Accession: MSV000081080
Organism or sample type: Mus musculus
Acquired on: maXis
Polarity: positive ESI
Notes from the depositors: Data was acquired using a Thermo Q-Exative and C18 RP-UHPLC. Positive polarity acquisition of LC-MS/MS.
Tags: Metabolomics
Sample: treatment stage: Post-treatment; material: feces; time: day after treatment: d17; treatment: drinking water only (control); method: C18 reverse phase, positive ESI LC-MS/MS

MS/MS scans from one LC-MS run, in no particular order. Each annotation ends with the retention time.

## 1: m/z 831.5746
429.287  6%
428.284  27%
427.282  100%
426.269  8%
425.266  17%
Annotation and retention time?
The ion is C50H80NaO8+. Observed at 402 s.

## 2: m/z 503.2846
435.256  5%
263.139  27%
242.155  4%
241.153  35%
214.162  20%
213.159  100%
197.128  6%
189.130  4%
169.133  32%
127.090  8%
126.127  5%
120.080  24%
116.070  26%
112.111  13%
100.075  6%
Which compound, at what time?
Ion C26H39N4O6+, likely [M+H]+ of C26H38N4O6; structure open. Observed at 242 s.
Assigned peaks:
263.139 C14H19N2O3+
241.153 C12H21N2O3+
213.159 C11H21N2O2+
197.128 C10H17N2O2+
169.133 C9H17N2O+
126.127 C8H16N+
120.080 C8H10N+
116.070 C5H10NO2+
112.111 C7H14N+
100.075 C5H10NO+

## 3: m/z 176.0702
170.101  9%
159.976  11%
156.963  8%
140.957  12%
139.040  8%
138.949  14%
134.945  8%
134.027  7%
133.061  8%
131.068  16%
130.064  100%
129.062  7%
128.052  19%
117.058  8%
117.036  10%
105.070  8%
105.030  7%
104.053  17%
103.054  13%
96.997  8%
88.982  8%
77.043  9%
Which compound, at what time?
Ion C10H10NO2+, likely [M+H]+ of C10H9NO2; structure open. Observed at 207 s.
Assigned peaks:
130.064 C9H8N+ (CH2O2 lost)
105.070 C8H9+ (C2HNO2 lost)
103.054 C8H7+ (C2H3NO2 lost)
Structure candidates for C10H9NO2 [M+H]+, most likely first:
0.28 Indole-3-acetic acid, O=C(O)Cc1c[nH]c2ccccc12
0.72 something else

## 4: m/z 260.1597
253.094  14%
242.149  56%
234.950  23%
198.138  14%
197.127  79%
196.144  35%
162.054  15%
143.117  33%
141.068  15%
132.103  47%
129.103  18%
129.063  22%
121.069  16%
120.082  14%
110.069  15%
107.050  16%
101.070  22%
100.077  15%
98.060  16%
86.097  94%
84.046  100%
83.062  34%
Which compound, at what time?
Ion C11H22N3O4+, likely [M+H]+ of C11H21N3O4; structure open. Observed at 36 s.
Assigned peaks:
242.149 C11H20N3O3+ (H2O lost)
197.127 C10H17N2O2+ (CH5NO2 lost)
196.144 C10H18N3O+ (CH2O2 + H2O lost)
143.117 C7H15N2O+
132.103 C6H14NO2+
129.103 C6H13N2O+
120.082 C8H10N+
107.050 C7H7O+
101.070 C4H9N2O+
98.060 C5H8NO+
86.097 C5H12N+
84.046 C4H6NO+
83.062 C4H7N2+
Structure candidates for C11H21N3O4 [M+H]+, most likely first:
0.25 Gln-Leu, CC(C)CC(NC(=O)C(N)CCC(N)=O)C(=O)O
0.12 Gln-Ile, CCC(C)C(NC(=O)C(N)CCC(N)=O)C(=O)O
0.63 something else

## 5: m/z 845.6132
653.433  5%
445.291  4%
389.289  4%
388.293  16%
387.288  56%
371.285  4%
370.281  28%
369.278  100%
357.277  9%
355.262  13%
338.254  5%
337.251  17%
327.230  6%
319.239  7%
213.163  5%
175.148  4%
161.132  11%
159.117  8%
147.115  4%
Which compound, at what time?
The ion is C50H85O10+. Observed at 336 s.
Assigned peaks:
387.288 C25H39O3+
369.278 C25H37O2+
357.277 C24H37O2+
355.262 C24H35O2+
337.251 C24H33O+
327.230 C22H31O2+
213.163 C16H21+
175.148 C13H19+
161.132 C12H17+
159.117 C12H15+
Structure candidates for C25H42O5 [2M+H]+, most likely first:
0.30 Cholic Acid, Methyl Ester, COC(=O)CCC(C)C1CCC2C3C(O)CC4CC(O)CCC4(C)C3CC(O)C12C
0.04 COC(=O)CCC(C)C1CC(O)C2C3C(O)CC4CC(O)CCC4(C)C3CCC12C
0.03 COC(=O)CCC(C)C1CCC2C3CCC4(O)CC(O)CCC4(C)C3CC(O)C12C
0.63 something else

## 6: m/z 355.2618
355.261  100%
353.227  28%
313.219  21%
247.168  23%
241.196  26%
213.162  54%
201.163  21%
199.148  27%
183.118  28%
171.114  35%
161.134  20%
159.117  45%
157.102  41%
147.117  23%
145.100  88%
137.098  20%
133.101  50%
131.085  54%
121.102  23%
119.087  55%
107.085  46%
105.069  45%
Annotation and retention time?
The ion is C24H35O2+. Likely class: Steroids and steroid derivatives. Observed at 277 s.
Assigned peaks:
355.261 precursor
247.168 C16H23O2+
241.196 C18H25+
213.162 C16H21+
201.163 C15H21+
199.148 C15H19+
183.118 C14H15+
161.134 C12H17+
159.117 C12H15+
157.102 C12H13+
147.117 C11H15+
145.100 C11H13+
133.101 C10H13+
131.085 C10H11+
121.102 C9H13+
119.087 C9H11+
107.085 C8H11+
105.069 C8H9+

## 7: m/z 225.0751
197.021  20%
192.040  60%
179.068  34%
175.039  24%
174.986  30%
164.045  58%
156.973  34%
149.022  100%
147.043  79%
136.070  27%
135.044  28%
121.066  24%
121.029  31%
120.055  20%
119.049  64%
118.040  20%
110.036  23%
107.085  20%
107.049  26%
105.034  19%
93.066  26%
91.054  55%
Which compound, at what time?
The ion is C11H13O5+. Likely class: Cinnamic acids and derivatives. Observed at 194 s.
Assigned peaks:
175.039 C10H7O3+ (CH6O2 lost)
149.022 C8H5O3+ (C3H8O2 lost)
147.043 C9H7O2+ (C2H6O3 lost)
135.044 C8H7O2+ (C3H6O3 lost)
121.029 C7H5O2+
119.049 C8H7O+
107.085 C8H11+
107.049 C7H7O+
105.034 C7H5O+
91.054 C7H7+
Structure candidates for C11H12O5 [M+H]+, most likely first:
0.11 Sinapic acid, COc1cc(C=CC(=O)O)cc(OC)c1O
0.07 3-(3-hydroxy-4,5-dimethoxyphenyl)prop-2-enoic acid, COc1cc(C=CC(=O)O)cc(O)c1OC
0.82 something else

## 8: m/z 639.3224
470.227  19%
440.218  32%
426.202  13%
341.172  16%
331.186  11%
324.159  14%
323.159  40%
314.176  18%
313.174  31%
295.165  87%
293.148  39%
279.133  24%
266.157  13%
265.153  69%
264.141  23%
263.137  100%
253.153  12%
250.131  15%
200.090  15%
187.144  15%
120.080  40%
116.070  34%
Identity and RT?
Ion C30H47N4O11+, likely [M+H]+ of C30H46N4O11; structure open. Likely class: Carboxylic acids and derivatives. Observed at 194 s.
Assigned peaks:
331.186 C15H27N2O6+
324.159 C20H22NO3+
323.159 C16H23N2O5+
314.176 C19H24NO3+
295.165 C15H23N2O4+
293.148 C15H21N2O4+
279.133 C14H19N2O4+
263.137 C14H19N2O3+
253.153 C13H21N2O3+
187.144 C9H19N2O2+
120.080 C8H10N+
116.070 C5H10NO2+
Structure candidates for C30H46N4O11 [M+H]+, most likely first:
0.18 CC(C)CC(NC(=O)C(NCC(=O)C(O)C(O)C(O)CO)C(C)O)C(=O)NC(Cc1ccccc1)C(=O)N1CCCC1C(=O)O (in silico)
0.82 something else

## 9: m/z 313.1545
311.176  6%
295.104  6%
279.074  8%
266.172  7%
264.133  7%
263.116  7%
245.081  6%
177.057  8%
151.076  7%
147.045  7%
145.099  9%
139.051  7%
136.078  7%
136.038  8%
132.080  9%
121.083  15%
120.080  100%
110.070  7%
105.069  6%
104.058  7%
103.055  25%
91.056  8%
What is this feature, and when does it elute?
Ion C18H21N2O3+, likely [M+H]+ of C18H20N2O3; structure open. Likely class: Carboxylic acids and derivatives. Observed at 192 s.
Assigned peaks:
151.076 C9H11O2+
147.045 C9H7O2+
139.051 C6H7N2O2+
132.080 C9H10N+
120.080 C8H10N+
105.069 C8H9+
103.055 C8H7+
Structure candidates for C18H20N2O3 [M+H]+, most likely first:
0.28 Phe-Phe, NC(Cc1ccccc1)C(=O)NC(Cc1ccccc1)C(=O)O
0.72 something else

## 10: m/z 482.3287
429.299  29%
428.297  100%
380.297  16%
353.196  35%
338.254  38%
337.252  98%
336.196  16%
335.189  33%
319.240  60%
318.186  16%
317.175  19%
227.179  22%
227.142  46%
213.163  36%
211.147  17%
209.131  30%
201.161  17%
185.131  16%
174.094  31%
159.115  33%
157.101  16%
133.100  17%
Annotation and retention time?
Ion C27H48NO4S+, likely [M+H]+ of C27H47NO4S; structure open. Likely class: Steroids and steroid derivatives. Observed at 327 s.
Assigned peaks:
428.297 C27H42NOS+ (3 H2O lost)
337.252 C24H33O+
336.196 C19H30NO2S+
319.240 C24H31+
227.179 C17H23+
227.142 C16H19O+
213.163 C16H21+
211.147 C16H19+
209.131 C16H17+
174.094 C8H16NOS+
157.101 C12H13+
133.100 C10H13+
Structure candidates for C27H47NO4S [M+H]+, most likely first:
0.52 CSCCNC(=O)CCC(C)C1CCC2C3C(O)CC4CC(O)CCC4(C)C3CC(O)C12C
0.09 CSCCNC(=O)CCC(C)C1CCC2C3C(O)C(O)C4CC(O)CCC4(C)C3CCC12C
0.39 something else

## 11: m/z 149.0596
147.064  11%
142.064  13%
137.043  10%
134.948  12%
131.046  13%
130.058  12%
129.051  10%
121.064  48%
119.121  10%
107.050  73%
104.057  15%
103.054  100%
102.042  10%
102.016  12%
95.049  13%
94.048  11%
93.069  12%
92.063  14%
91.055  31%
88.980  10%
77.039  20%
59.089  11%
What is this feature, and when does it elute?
The ion is C9H9O2+. Observed at 173 s.
Assigned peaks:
121.064 C8H9O+ (CO lost)
107.050 C7H7O+ (C2H2O lost)
103.054 C8H7+ (CH2O2 lost)
95.049 C6H7O+ (C3H2O lost)
93.069 C7H9+ (C2O2 lost)
91.055 C7H7+ (C2H2O2 lost)
77.039 C6H5+ (C3H4O2 lost)

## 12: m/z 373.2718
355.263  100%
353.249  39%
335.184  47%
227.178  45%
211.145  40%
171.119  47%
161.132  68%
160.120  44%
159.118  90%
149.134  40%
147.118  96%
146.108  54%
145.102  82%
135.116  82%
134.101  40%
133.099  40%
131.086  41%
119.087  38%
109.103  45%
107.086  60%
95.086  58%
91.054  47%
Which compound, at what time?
The ion is C24H37O3+. Likely class: Steroids and steroid derivatives. Observed at 310 s.
Assigned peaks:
355.263 C24H35O2+ (H2O lost)
227.178 C17H23+
161.132 C12H17+
159.118 C12H15+
147.118 C11H15+
145.102 C11H13+
135.116 C10H15+
131.086 C10H11+
119.087 C9H11+
107.086 C8H11+
95.086 C7H11+
91.054 C7H7+

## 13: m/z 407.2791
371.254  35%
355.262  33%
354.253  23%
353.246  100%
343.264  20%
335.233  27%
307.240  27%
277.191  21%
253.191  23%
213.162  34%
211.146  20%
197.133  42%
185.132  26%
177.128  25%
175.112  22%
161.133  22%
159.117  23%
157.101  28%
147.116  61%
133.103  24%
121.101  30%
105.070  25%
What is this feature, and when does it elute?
The ion is C24H39O5+. Likely class: Steroids and steroid derivatives. Observed at 299 s.
Assigned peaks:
353.246 C24H33O2+ (3 H2O lost)
343.264 C23H35O2+ (CH2O2 + H2O lost)
307.240 C23H31+
213.162 C16H21+
197.133 C15H17+
185.132 C14H17+
177.128 C12H17O+
175.112 C12H15O+
161.133 C12H17+
159.117 C12H15+
157.101 C12H13+
147.116 C11H15+
121.101 C9H13+
105.070 C8H9+
